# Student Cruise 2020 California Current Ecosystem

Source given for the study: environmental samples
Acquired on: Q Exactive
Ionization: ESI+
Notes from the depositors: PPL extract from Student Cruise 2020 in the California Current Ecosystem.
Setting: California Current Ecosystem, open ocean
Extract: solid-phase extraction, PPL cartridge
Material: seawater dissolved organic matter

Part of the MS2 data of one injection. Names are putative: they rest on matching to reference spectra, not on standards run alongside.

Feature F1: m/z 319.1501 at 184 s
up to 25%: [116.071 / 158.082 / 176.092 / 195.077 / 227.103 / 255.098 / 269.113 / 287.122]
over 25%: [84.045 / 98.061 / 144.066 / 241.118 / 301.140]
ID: C13H23N2O7+; most likely C13H22N2O7 as [M+H]+. No structure assigned. Class: Carboxylic acids and derivatives. (p = 0.99).
Peak assignments: 84.045 = C4H6NO+; 98.061 = C5H8NO+; 116.071 = C5H10NO2+; 144.066 = C6H10NO3+; 158.082 = C7H12NO3+; 176.092 = C7H14NO4+; 227.103 = C10H15N2O4+ (loss of C3H8O3); 241.118 = C11H17N2O4+ (loss of C2H6O3); 255.098 = C11H15N2O5+ (loss of C2H8O2); 269.113 = C12H17N2O5+ (loss of CH6O2); 301.140 = C13H21N2O6+ (loss of H2O)
Candidates for C13H22N2O7 [M+H]+, with the chance of each: COC(=O)CCC(N)C(=O)NC(CCC(=O)OC)C(=O)OC: 27%; COC(=O)CCC(NC(=O)CCC(N)C(=O)OC)C(=O)OC: 6%; something else: 67%

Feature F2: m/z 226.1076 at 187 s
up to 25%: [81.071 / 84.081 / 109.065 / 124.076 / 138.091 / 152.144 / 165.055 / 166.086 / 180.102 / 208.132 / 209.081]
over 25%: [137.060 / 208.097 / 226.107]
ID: C11H16NO4+; most likely C11H15NO4 as [M+H]+. No structure assigned. (p = 0.89).
Peak assignments: 81.071 = C6H9+; 84.081 = C5H10N+; 109.065 = C7H9O+; 124.076 = C7H10NO+; 137.060 = C8H9O2+ (loss of C3H7NO2); 138.091 = C8H12NO+ (loss of C3H4O3); 165.055 = C9H9O3+ (loss of C2H7NO); 166.086 = C9H12NO2+ (loss of C2H4O2); 180.102 = C10H14NO2+ (loss of CH2O2); 208.097 = C11H14NO3+ (loss of H2O); 209.081 = C11H13O4+ (loss of NH3); 226.107 = C11H16NO4+ (precursor)

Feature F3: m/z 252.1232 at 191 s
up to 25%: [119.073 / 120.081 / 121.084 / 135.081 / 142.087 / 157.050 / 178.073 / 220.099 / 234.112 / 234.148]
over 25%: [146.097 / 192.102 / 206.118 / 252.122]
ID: C13H18NO4+; most likely C13H17NO4 as [M+H]+. No structure assigned. Class: Carboxylic acids and derivatives. (p = 0.95).
Peak assignments: 120.081 = C8H10N+; 135.081 = C9H11O+; 142.087 = C7H12NO2+; 146.097 = C10H12N+; 157.050 = C7H9O4+ (loss of C6H9N); 192.102 = C11H14NO2+ (loss of C2H4O2); 206.118 = C12H16NO2+ (loss of CH2O2); 234.112 = C13H16NO3+ (loss of H2O); 252.122 = C13H18NO4+ (precursor)
Candidates for C13H17NO4 [M+H]+, with the chance of each: COC(=O)C(C)NC(Cc1ccccc1)C(=O)O (in silico): 10%; 1-methyl hydrogen 3-phenyl-2(s),2'(s)-iminodipropionate, COC(=O)C(Cc1ccccc1)NC(C)C(=O)O: 8%; CC(CC(=O)O)NC(Cc1ccccc1)C(=O)O (in silico): 4%; something else: 78%

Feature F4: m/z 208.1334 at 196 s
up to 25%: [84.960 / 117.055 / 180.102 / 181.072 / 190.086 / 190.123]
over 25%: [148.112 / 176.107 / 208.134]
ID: The ion is C12H18NO2+. (p = 1.00).
Peak assignments: 148.112 = C10H14N+ (loss of C2H4O2); 176.107 = C11H14NO+ (loss of CH4O); 180.102 = C10H14NO2+ (loss of C2H4); 190.123 = C12H16NO+ (loss of H2O); 208.134 = C12H18NO2+ (precursor)

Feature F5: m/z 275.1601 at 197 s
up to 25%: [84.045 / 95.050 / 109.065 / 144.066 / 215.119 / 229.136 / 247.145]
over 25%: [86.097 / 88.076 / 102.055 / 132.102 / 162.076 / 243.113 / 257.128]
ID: C12H23N2O5+; most likely C12H22N2O5 as [M+H]+. No structure assigned. Class: Carboxylic acids and derivatives. (p = 0.99).
Peak assignments: 84.045 = C4H6NO+; 86.097 = C5H12N+; 88.076 = C4H10NO+; 95.050 = C6H7O+; 102.055 = C4H8NO2+; 109.065 = C7H9O+; 132.102 = C6H14NO2+; 144.066 = C6H10NO3+; 162.076 = C6H12NO4+

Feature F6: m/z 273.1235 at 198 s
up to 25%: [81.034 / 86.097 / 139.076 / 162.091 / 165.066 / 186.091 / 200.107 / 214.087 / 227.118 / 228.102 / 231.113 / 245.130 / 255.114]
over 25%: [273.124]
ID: The ion is C15H17N2O3+. (p = 1.00).
Peak assignments: 81.034 = C5H5O+; 86.097 = C5H12N+; 139.076 = C8H11O2+; 162.091 = C10H12NO+; 165.066 = C8H9N2O2+; 186.091 = C12H12NO+ (loss of C3H5NO2); 200.107 = C13H14NO+ (loss of C2H3NO2); 214.087 = C13H12NO2+ (loss of C2H5NO); 227.118 = C14H15N2O+ (loss of CH2O2); 228.102 = C14H14NO2+ (loss of CH3NO); 231.113 = C13H15N2O2+ (loss of C2H2O); 245.130 = C14H17N2O2+ (loss of CO); 255.114 = C15H15N2O2+ (loss of H2O); 273.124 = C15H17N2O3+ (precursor)

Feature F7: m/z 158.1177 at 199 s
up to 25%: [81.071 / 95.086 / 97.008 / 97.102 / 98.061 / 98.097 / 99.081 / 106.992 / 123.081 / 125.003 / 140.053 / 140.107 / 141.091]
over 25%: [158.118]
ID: The ion is C8H16NO2+. (p = 1.00).
Peak assignments: 81.071 = C6H9+ (loss of C2H7NO2); 95.086 = C7H11+ (loss of CH5NO2); 97.102 = C7H13+ (loss of CH3NO2); 98.061 = C5H8NO+ (loss of C3H8O); 98.097 = C6H12N+ (loss of C2H4O2); 99.081 = C6H11O+ (loss of C2H5NO); 123.081 = C8H11O+ (loss of H2O + NH3); 140.107 = C8H14NO+ (loss of H2O); 141.091 = C8H13O2+ (loss of NH3); 158.118 = C8H16NO2+ (precursor)

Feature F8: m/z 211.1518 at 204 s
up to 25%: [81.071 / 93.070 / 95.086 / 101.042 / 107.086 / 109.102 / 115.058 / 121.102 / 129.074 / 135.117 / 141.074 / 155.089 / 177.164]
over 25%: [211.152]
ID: The ion is C13H23S+. (p = 0.99).
Peak assignments: 81.071 = C6H9+; 93.070 = C7H9+; 95.086 = C7H11+; 101.042 = C5H9S+; 107.086 = C8H11+; 109.102 = C8H13+; 115.058 = C6H11S+ (loss of C7H12); 121.102 = C9H13+ (loss of C4H10S); 129.074 = C7H13S+ (loss of C6H10); 135.117 = C10H15+ (loss of C3H8S); 141.074 = C8H13S+ (loss of C5H10); 155.089 = C9H15S+ (loss of C4H8); 177.164 = C13H21+ (loss of H2S); 211.152 = C13H23S+ (precursor)

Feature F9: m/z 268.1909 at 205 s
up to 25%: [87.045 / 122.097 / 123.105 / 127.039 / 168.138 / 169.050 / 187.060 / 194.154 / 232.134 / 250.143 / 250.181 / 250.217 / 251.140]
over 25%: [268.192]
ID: The ion is C15H26NO3+. (p = 0.97).
Peak assignments: 87.045 = C4H7O2+; 122.097 = C8H12N+; 127.039 = C6H7O3+; 168.138 = C10H18NO+; 194.154 = C12H20NO+ (loss of C3H6O2); 250.181 = C15H24NO2+ (loss of H2O); 268.192 = C15H26NO3+ (precursor)

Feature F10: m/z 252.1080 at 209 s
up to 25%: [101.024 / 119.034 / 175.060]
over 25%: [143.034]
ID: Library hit: Trimethyl citrate; C9H14O7; [M+NH4]+; COC(=O)CC(O)(CC(=O)OC)C(=O)OC.
Peak assignments: 101.024 = C4H5O3+; 119.034 = C4H7O4+; 143.034 = C6H7O4+; 175.060 = C7H11O5+ (loss of C2H7NO2)

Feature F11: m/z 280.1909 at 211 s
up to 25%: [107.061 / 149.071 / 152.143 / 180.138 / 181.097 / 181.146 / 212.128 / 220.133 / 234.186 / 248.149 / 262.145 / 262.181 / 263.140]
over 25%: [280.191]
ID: The ion is C16H26NO3+. (p = 0.99).
Peak assignments: 152.143 = C10H18N+; 180.138 = C11H18NO+; 212.128 = C11H18NO3+ (loss of C5H8); 220.133 = C13H18NO2+ (loss of C3H8O); 234.186 = C15H24NO+ (loss of CH2O2); 262.181 = C16H24NO2+ (loss of H2O); 280.191 = C16H26NO3+ (precursor)

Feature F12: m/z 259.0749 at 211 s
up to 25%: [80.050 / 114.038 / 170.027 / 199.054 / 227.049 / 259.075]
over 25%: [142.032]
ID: C10H15N2O4S+; most likely C10H14N2O4S as [M+H]+. No structure assigned. (p = 0.98).
Peak assignments: 80.050 = C5H6N+; 114.038 = C5H8NS+; 142.032 = C6H8NOS+; 170.027 = C7H8NO2S+ (loss of C3H7NO2); 199.054 = C8H11N2O2S+ (loss of C2H4O2); 227.049 = C9H11N2O3S+ (loss of CH4O); 259.075 = C10H15N2O4S+ (precursor)

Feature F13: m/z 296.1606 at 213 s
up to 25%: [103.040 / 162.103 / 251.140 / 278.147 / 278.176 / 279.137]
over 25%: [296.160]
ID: Best ion formula, uncertain: C14H22N3O4+. (p = 0.53).
Peak assignments: 103.040 = C4H7O3+; 162.103 = C9H12N3+; 251.140 = C13H19N2O3+ (loss of CH3NO); 296.160 = C14H22N3O4+ (precursor)

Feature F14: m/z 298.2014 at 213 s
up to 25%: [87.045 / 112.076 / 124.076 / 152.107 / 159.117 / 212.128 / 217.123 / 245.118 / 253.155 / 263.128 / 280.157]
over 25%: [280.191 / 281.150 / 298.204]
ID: The ion is C16H28NO4+. (p = 1.00).
Peak assignments: 87.045 = C4H7O2+; 112.076 = C6H10NO+; 124.076 = C7H10NO+; 152.107 = C9H14NO+; 159.117 = C12H15+; 212.128 = C11H18NO3+ (loss of C5H10O); 217.123 = C14H17O2+ (loss of C2H11NO2); 280.191 = C16H26NO3+ (loss of H2O); 298.204 = C16H28NO4+ (precursor)

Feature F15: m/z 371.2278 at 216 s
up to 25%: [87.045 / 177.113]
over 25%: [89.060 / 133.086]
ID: Best structure, with high confidence: Octaethylene glycol, OCCOCCOCCOCCOCCOCCOCCOCCO (C16H34O9, [M+H]+). (p = 0.92).
Peak assignments: 87.045 = C4H7O2+; 89.060 = C4H9O2+ (piece *CCOCCO); 177.113 = C8H17O4+ (piece *CCOCCOCCOCCO)
Candidates for C16H34O9 [M+H]+, with the chance of each: Octaethylene glycol, OCCOCCOCCOCCOCCOCCOCCOCCO: 92%; something else: 8%

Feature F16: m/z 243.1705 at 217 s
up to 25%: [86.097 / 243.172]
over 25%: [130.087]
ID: C12H23N2O3+; most likely C12H22N2O3 as [M+H]+. No structure assigned. Class: Carboxylic acids and derivatives. (p = 0.98).
Peak assignments: 86.097 = C5H12N+; 130.087 = C6H12NO2+; 243.172 = C12H23N2O3+ (precursor)

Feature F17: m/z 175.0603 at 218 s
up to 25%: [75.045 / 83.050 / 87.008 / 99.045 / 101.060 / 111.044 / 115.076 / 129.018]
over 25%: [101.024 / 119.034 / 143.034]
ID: The ion is C7H11O5+. (p = 1.00).
Peak assignments: 75.045 = C3H7O2+; 83.050 = C5H7O+ (loss of C2H4O4); 87.008 = C3H3O3+ (loss of C4H8O2); 99.045 = C5H7O2+ (loss of C2H4O3); 101.024 = C4H5O3+ (loss of C3H6O2); 101.060 = C5H9O2+ (loss of C2H2O3); 111.044 = C6H7O2+ (loss of CH2O2 + H2O); 119.034 = C4H7O4+ (loss of C3H4O); 129.018 = C5H5O4+ (loss of C2H6O); 143.034 = C6H7O4+ (loss of CH4O)

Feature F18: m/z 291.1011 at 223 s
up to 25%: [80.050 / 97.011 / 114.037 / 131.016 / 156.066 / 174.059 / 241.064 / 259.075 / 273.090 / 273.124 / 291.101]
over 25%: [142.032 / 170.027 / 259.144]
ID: The ion is C11H19N2O5S+. (p = 0.98).
Peak assignments: 80.050 = C5H6N+; 97.011 = C5H5S+; 114.037 = C5H8NS+; 131.016 = C5H7O2S+; 142.032 = C6H8NOS+; 156.066 = C7H10NO3+; 170.027 = C7H8NO2S+; 174.059 = C7H12NO2S+; 241.064 = C10H13N2O3S+ (loss of CH6O2); 259.075 = C10H15N2O4S+ (loss of CH4O); 291.101 = C11H19N2O5S+ (precursor)

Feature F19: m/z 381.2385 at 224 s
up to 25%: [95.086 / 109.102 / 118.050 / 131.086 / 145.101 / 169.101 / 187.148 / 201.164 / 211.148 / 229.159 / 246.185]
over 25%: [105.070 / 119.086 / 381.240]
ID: Formula only (level 4): C20H32N2O5, [M+H]+.
Peak assignments: 95.086 = C7H11+; 105.070 = C8H9+; 109.102 = C8H13+; 118.050 = C4H8NO3+; 119.086 = C9H11+; 131.086 = C10H11+; 169.101 = C13H13+; 187.148 = C14H19+; 201.164 = C15H21+; 229.159 = C16H21O+; 246.185 = C16H24NO+; 381.240 = C20H33N2O5+ (precursor)

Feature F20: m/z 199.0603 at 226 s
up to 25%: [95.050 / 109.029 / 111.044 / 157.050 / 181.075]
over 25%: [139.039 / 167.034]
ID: C9H11O5+; most likely C9H10O5 as [M+H]+. No structure assigned. (p = 0.87).
Peak assignments: 95.050 = C6H7O+; 109.029 = C6H5O2+ (loss of C3H6O3); 111.044 = C6H7O2+ (loss of C3H4O3); 139.039 = C7H7O3+ (loss of C2H4O2); 157.050 = C7H9O4+ (loss of C2H2O); 167.034 = C8H7O4+ (loss of CH4O)

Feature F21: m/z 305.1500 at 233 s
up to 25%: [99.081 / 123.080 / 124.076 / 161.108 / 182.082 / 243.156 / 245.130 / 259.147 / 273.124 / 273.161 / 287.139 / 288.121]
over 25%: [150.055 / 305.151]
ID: C16H21N2O4+; most likely C16H20N2O4 as [M+H]+. No structure assigned. (p = 0.83).
Peak assignments: 99.081 = C6H11O+; 123.080 = C8H11O+; 124.076 = C7H10NO+; 150.055 = C8H8NO2+; 161.108 = C10H13N2+; 182.082 = C9H12NO3+; 245.130 = C14H17N2O2+ (loss of C2H4O2); 273.124 = C15H17N2O3+ (loss of CH4O); 287.139 = C16H19N2O3+ (loss of H2O); 305.151 = C16H21N2O4+ (precursor)
Candidates for C16H20N2O4 [M+H]+, with the chance of each: Tomaymycin, CC=C1CC2C(OC)Nc3cc(O)c(OC)cc3C(=O)N2C1: 30%; CCC1C(=O)NC(C=C2NC(=O)C(CCC(=O)O)=C2C)=C1C: 13%; CCC1=C(C=C2NC(=O)C(CCC(=O)O)=C2C)NC(=O)C1C: 11%; CC1=C(CCCCCCC2=C(C)C(=O)NC2=O)C(=O)NC1=O: 4%; something else: 42%

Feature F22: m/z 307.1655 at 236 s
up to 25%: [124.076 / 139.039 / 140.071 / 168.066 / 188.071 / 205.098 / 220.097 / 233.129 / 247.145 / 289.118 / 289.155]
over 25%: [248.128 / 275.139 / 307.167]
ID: The ion is C16H23N2O4+. (p = 0.99).
Peak assignments: 124.076 = C7H10NO+; 139.039 = C7H7O3+; 140.071 = C7H10NO2+; 168.066 = C8H10NO3+; 188.071 = C11H10NO2+; 205.098 = C11H13N2O2+; 220.097 = C12H14NO3+ (loss of C4H9NO); 233.129 = C13H17N2O2+ (loss of C3H6O2); 247.145 = C14H19N2O2+ (loss of C2H4O2); 248.128 = C14H18NO3+ (loss of C2H5NO); 275.139 = C15H19N2O3+ (loss of CH4O); 289.155 = C16H21N2O3+ (loss of H2O); 307.167 = C16H23N2O4+ (precursor)

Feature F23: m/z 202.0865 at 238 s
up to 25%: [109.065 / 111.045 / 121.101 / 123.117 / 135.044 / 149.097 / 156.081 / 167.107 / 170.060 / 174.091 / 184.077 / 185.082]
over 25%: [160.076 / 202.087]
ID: The ion is C12H12NO2+. (p = 0.99).
Peak assignments: 109.065 = C7H9O+ (loss of C5H3NO); 111.045 = C6H7O2+ (loss of C6H5N); 135.044 = C8H7O2+ (loss of C4H5N); 156.081 = C11H10N+ (loss of CH2O2); 160.076 = C10H10NO+ (loss of C2H2O); 170.060 = C11H8NO+ (loss of CH4O); 184.077 = C12H10NO+ (loss of H2O); 202.087 = C12H12NO2+ (precursor)

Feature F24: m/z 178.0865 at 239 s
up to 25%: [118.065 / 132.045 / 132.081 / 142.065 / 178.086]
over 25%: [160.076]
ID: The ion is C10H12NO2+. (p = 1.00).
Peak assignments: 118.065 = C8H8N+ (loss of C2H4O2); 132.045 = C8H6NO+ (loss of C2H6O); 132.081 = C9H10N+ (loss of CH2O2); 142.065 = C10H8N+ (loss of 2 H2O); 160.076 = C10H10NO+ (loss of H2O); 178.086 = C10H12NO2+ (precursor)

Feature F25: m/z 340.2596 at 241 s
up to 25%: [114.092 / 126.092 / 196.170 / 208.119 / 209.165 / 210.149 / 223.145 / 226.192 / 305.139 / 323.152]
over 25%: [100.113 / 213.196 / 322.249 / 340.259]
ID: C18H34N3O3+; most likely C18H33N3O3 as [M+H]+. No structure assigned. (p = 0.91).
Peak assignments: 100.113 = C6H14N+; 114.092 = C6H12NO+; 126.092 = C7H12NO+; 196.170 = C12H22NO+; 209.165 = C12H21N2O+; 210.149 = C12H20NO2+; 213.196 = C12H25N2O+; 223.145 = C12H19N2O2+; 226.192 = C12H24N3O+; 322.249 = C18H32N3O2+ (loss of H2O); 340.259 = C18H34N3O3+ (precursor)
Candidates for C18H33N3O3 [M+H]+, with the chance of each: O=C1CCCCCNC(=O)CCCCC(=O)NCCCCCCN1 (in silico): 17%; O=C1CCCCCNC(=O)CCCCCNC(=O)CCCCCN1: 12%; something else: 71%

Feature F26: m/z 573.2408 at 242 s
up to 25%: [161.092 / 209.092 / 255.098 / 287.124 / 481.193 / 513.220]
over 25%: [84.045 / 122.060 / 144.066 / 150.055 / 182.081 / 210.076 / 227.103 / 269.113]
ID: The ion is C24H37N4O12+. Class: Carboxylic acids and derivatives. (p = 0.91).
Peak assignments: 84.045 = C4H6NO+; 122.060 = C7H8NO+; 144.066 = C6H10NO3+; 150.055 = C8H8NO2+; 161.092 = C6H13N2O3+; 182.081 = C9H12NO3+; 209.092 = C10H13N2O3+; 210.076 = C10H12NO4+; 227.103 = C10H15N2O4+; 255.098 = C11H15N2O5+; 269.113 = C12H17N2O5+; 481.193 = C21H29N4O9+ (loss of C3H8O3); 513.220 = C22H33N4O10+ (loss of C2H4O2)

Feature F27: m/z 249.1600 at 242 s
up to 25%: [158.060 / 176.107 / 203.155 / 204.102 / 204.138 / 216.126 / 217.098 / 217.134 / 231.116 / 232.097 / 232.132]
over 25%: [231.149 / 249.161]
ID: C14H21N2O2+; most likely C14H20N2O2 as [M+H]+. No structure assigned. (p = 0.85).
Peak assignments: 176.107 = C11H14NO+ (loss of C3H7NO); 203.155 = C13H19N2+ (loss of CH2O2); 204.102 = C12H14NO2+ (loss of C2H7N); 204.138 = C13H18NO+ (loss of CH3NO); 217.134 = C13H17N2O+ (loss of CH4O); 231.149 = C14H19N2O+ (loss of H2O); 249.161 = C14H21N2O2+ (precursor)

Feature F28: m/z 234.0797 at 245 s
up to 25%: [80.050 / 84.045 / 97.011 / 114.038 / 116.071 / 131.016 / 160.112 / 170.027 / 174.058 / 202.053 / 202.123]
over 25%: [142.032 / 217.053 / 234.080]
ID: C9H16NO4S+; most likely C9H15NO4S as [M+H]+. No structure assigned. (p = 0.86).
Peak assignments: 80.050 = C5H6N+; 84.045 = C4H6NO+; 97.011 = C5H5S+; 114.038 = C5H8NS+; 116.071 = C5H10NO2+; 131.016 = C5H7O2S+; 142.032 = C6H8NOS+ (loss of C3H8O3); 170.027 = C7H8NO2S+ (loss of C2H8O2); 174.058 = C7H12NO2S+ (loss of C2H4O2); 202.053 = C8H12NO3S+ (loss of CH4O); 217.053 = C9H13O4S+ (loss of NH3); 234.080 = C9H16NO4S+ (precursor)

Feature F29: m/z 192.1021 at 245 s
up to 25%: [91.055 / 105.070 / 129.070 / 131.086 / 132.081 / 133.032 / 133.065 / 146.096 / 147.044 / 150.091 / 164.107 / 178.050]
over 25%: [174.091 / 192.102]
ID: The ion is C11H14NO2+. (p = 1.00).
Peak assignments: 91.055 = C7H7+; 105.070 = C8H9+ (loss of C3H5NO2); 129.070 = C10H9+ (loss of CH5NO2); 131.086 = C10H11+ (loss of CH3NO2); 132.081 = C9H10N+ (loss of C2H4O2); 133.065 = C9H9O+ (loss of C2H5NO); 146.096 = C10H12N+ (loss of CH2O2); 147.044 = C9H7O2+ (loss of C2H7N); 150.091 = C9H12NO+ (loss of C2H2O); 164.107 = C10H14NO+ (loss of CO); 174.091 = C11H12NO+ (loss of H2O); 192.102 = C11H14NO2+ (precursor)

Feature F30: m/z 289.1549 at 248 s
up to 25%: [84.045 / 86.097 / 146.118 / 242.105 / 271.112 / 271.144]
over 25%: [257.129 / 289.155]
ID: The ion is C16H21N2O3+. (p = 1.00).
Peak assignments: 84.045 = C4H6NO+; 86.097 = C5H12N+; 146.118 = C7H16NO2+; 242.105 = C14H14N2O2+•; 257.129 = C15H17N2O2+ (loss of CH4O); 289.155 = C16H21N2O3+ (precursor)
